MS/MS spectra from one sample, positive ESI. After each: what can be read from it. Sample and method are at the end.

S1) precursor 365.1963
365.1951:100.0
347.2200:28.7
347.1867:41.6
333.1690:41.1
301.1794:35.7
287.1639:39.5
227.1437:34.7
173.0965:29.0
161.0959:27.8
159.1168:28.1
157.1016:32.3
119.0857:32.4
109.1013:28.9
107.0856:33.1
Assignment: Fragments: 347.1867 C20H27O5+, 333.1690 C19H25O5+, 287.1639 C18H23O3+. C20H29O6+; most likely C20H28O6 as [M+H]+. No structure assigned. Retention 532 s.

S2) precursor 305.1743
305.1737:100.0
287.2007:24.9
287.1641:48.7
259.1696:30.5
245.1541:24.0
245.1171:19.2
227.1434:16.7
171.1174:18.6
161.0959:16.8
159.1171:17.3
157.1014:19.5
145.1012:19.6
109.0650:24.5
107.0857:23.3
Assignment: Fragment formulas: 287.1641 C18H23O3+, 259.1696 C17H23O2+, 245.1541 C16H21O2+, 109.0650 C7H9O+. The ion is C18H25O4+. Retention 532 s.

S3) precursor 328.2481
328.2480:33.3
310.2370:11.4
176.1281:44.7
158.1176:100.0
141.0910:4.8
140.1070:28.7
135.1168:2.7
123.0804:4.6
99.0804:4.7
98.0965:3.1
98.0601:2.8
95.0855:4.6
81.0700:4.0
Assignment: Level 2: C18H33NO4 | [M+H]+ | CC(C)CC1NC(=O)CCCCCCCC(C)OC(=O)CC1O. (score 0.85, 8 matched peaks). Retention 533 s.

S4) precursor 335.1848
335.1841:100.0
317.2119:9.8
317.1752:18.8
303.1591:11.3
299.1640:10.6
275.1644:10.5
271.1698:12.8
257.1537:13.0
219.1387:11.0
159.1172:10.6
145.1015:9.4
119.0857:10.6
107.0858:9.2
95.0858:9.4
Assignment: The ion is C19H27O5+. Retention 534 s.

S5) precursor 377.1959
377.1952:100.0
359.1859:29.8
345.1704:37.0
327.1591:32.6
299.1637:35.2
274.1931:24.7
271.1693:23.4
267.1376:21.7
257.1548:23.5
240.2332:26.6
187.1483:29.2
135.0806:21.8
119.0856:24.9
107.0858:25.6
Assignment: Fragment formulas: 345.1704 C20H25O5+, 327.1591 C20H23O4+, 299.1637 C19H23O3+. The ion is C21H29O6+. Class: Prenol lipids. Retention 536 s.

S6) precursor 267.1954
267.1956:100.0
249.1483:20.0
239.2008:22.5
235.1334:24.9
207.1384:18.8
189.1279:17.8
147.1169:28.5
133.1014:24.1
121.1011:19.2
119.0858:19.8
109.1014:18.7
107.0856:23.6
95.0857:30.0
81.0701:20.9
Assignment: The ion is C16H27O3+. Retention 536 s.

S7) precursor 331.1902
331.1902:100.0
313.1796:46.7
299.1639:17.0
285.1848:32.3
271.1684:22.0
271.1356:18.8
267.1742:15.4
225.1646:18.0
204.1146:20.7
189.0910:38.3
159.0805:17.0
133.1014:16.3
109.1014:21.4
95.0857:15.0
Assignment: The ion is C20H27O4+. Retention 540 s.

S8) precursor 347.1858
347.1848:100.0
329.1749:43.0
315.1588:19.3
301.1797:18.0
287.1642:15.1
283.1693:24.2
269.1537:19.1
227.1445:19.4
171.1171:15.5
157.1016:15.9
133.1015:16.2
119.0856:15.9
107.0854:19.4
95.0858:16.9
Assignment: The ion is C20H27O5+. Retention 542 s.

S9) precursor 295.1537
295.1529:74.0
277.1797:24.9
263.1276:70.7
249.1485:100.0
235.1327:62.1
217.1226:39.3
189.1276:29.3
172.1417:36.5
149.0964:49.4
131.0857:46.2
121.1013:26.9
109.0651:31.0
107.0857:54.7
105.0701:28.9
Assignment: C16H23O5+; most likely C16H22O5 as [M+H]+. No structure assigned. Retention 542 s.

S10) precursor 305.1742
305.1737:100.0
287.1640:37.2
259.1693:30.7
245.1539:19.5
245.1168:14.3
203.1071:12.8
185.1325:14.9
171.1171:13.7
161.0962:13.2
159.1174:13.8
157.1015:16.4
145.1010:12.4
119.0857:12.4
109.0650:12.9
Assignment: The ion is C18H25O4+. Retention 542 s.

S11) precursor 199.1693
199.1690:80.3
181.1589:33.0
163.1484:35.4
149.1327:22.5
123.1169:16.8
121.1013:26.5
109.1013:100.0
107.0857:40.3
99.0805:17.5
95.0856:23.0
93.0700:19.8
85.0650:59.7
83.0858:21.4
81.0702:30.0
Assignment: Peaks explained: 109.1013 C8H13+, 85.0650 C5H9O+. The ion is C12H23O2+. Retention 543 s.

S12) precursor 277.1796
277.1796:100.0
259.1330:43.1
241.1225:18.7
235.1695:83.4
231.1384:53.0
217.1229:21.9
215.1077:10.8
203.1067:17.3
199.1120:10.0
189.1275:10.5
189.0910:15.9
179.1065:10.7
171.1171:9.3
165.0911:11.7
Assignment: The ion is C17H25O3+. Retention 545 s.

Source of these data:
Source given for the study: environmental samples
Instrument: Q-Exactive
Preparation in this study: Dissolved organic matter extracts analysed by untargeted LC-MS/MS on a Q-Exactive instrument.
Material: seawater dissolved organic matter extract
Method: Q-Exactive LC-MS/MS
Study: DOM Scripps Pier - 02162016
MassIVE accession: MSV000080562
